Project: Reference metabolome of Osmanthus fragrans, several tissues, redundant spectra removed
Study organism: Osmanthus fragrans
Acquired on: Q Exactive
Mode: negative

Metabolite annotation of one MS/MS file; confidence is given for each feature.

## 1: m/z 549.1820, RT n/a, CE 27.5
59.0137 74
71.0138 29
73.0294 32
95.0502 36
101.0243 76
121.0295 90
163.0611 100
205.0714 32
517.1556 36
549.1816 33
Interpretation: Ion formula C23H33O15-; adduct and structure open.
Peaks: 549.1816 precursor; 205.0714 C8H13O6-; 163.0611 C6H11O5-; 121.0295 C7H5O2-; 101.0243 C4H5O3-; 95.0502 C6H7O-; 73.0294 C3H5O2-; 71.0138 C3H3O2-; 59.0137 C2H3O2-

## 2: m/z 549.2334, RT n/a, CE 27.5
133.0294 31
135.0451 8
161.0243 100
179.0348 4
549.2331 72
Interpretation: Likely formula C28H38O11 ([M-H]-, ion C28H37O11-).
Possible structures for C28H38O11 [M-H]- (probability): 0.10 CC(C=CC1(O)C(C)CC(=O)CC1(C)C)OC1OC(COC(=O)C=Cc2ccc(O)c(O)c2)C(O)C(O)C1O; 0.90 none of these
Peaks: 549.2331 precursor; 161.0243 C9H5O3-; 135.0451 C8H7O2-; 133.0294 C8H5O2-

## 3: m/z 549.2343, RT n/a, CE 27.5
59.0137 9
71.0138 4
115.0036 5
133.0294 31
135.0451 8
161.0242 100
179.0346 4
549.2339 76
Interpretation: Likely formula C28H38O11 ([M-H]-, ion C28H37O11-).
Possible structures for C28H38O11 [M-H]- (probability): 0.10 CC(C=CC1(O)C(C)CC(=O)CC1(C)C)OC1OC(COC(=O)C=Cc2ccc(O)c(O)c2)C(O)C(O)C1O; 0.90 none of these
Peaks: 549.2339 precursor; 161.0242 C9H5O3-; 135.0451 C8H7O2-; 133.0294 C8H5O2-; 115.0036 C4H3O4-; 59.0137 C2H3O2-

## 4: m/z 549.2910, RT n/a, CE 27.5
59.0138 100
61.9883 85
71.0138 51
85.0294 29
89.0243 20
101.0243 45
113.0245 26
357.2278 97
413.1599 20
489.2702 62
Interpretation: Ion formula C26H45O12-; adduct and structure open.
Peaks: 489.2702 C24H41O10- loss of C2H4O2; 113.0245 C5H5O3-; 101.0243 C4H5O3-; 89.0243 C3H5O3-; 85.0294 C4H5O2-; 71.0138 C3H3O2-; 59.0138 C2H3O2-

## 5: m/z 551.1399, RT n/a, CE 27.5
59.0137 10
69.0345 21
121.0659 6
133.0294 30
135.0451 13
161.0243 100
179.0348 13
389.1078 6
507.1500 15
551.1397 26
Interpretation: Likely formula C25H28O14 ([M-H]-, ion C25H27O14-).
Possible structures for C25H28O14 [M-H]- (probability): 0.07 CC1OC(=O)CC2C(C(=O)O)=COC(OC3OC(COC(=O)C=Cc4ccc(O)c(O)c4)C(O)C(O)C3O)C12; 0.05 C=CC1C(OC2OC(COC(=O)C=Cc3ccc(O)c(O)c3)C(O)C(O)C2O)OC=C(C(=O)O)C1CC(=O)O (in silico); 0.88 none of these
Peaks: 551.1397 precursor; 179.0348 C9H7O4-; 161.0243 C9H5O3-; 135.0451 C8H7O2-; 133.0294 C8H5O2-; 121.0659 C8H9O-; 69.0345 C4H5O-; 59.0137 C2H3O2-

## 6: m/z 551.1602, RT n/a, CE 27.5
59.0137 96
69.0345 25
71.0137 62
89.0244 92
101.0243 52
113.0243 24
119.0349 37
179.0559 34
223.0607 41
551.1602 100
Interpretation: Formula only (level 4): C21H30O14, [M+HCOO]-.
Peaks: 551.1602 precursor; 179.0559 C6H11O6-; 119.0349 C4H7O4-; 113.0243 C5H5O3-; 101.0243 C4H5O3-; 89.0244 C3H5O3-; 71.0137 C3H3O2-; 69.0345 C4H5O-; 59.0137 C2H3O2-

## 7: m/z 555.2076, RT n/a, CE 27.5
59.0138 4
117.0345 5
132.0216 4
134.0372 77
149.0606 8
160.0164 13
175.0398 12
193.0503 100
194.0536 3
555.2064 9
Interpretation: Likely formula C26H36O13 ([M-H]-, ion C26H35O13-).
Peaks: 555.2064 precursor; 193.0503 C10H9O4-; 175.0398 C10H7O3-; 149.0606 C9H9O2-; 134.0372 C8H6O2-•; 117.0345 C8H5O-

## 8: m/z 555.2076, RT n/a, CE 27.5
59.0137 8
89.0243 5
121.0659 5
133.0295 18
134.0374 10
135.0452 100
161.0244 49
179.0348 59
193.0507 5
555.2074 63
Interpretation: Likely formula C26H36O13 ([M-H]-, ion C26H35O13-).
Peaks: 555.2074 precursor; 193.0507 C10H9O4-; 179.0348 C9H7O4-; 161.0244 C9H5O3-; 135.0452 C8H7O2-; 134.0374 C8H6O2-•; 133.0295 C8H5O2-; 121.0659 C8H9O-; 89.0243 C3H5O3-; 59.0137 C2H3O2-

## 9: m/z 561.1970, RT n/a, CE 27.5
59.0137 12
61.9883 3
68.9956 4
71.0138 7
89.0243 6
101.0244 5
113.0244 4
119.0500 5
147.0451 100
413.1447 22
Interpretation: Ion formula C28H33O12-; adduct and structure open. Likely class: Cinnamic acids and derivatives.
Peaks: 147.0451 C9H7O2-; 119.0500 C8H7O-; 113.0244 C5H5O3-; 101.0244 C4H5O3-; 89.0243 C3H5O3-; 71.0138 C3H3O2-; 59.0137 C2H3O2-

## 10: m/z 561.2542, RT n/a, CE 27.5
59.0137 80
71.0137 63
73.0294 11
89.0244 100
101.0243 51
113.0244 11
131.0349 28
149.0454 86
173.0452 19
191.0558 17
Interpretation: Ion formula C26H41O13-; adduct and structure open.
Peaks: 191.0558 C7H11O6-; 173.0452 C7H9O5-; 149.0454 C5H9O5-; 131.0349 C5H7O4-; 113.0244 C5H5O3-; 101.0243 C4H5O3-; 89.0244 C3H5O3-; 73.0294 C3H5O2-; 71.0137 C3H3O2-; 59.0137 C2H3O2-

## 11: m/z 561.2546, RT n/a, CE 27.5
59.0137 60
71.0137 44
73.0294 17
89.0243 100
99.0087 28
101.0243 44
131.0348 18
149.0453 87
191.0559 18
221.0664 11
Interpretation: Ion formula C26H41O13-; adduct and structure open.
Peaks: 221.0664 C8H13O7-; 191.0559 C7H11O6-; 149.0453 C5H9O5-; 131.0348 C5H7O4-; 101.0243 C4H5O3-; 99.0087 C4H3O3-; 89.0243 C3H5O3-; 73.0294 C3H5O2-; 71.0137 C3H3O2-; 59.0137 C2H3O2-

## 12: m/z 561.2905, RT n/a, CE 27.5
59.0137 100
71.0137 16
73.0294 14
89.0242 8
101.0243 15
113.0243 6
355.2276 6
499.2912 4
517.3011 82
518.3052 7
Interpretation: Likely formula C27H46O12 ([M-H]-, ion C27H45O12-).
Peaks: 499.2912 C26H43O9- loss of CH2O3; 113.0243 C5H5O3-; 101.0243 C4H5O3-; 89.0242 C3H5O3-; 73.0294 C3H5O2-; 71.0137 C3H3O2-; 59.0137 C2H3O2-
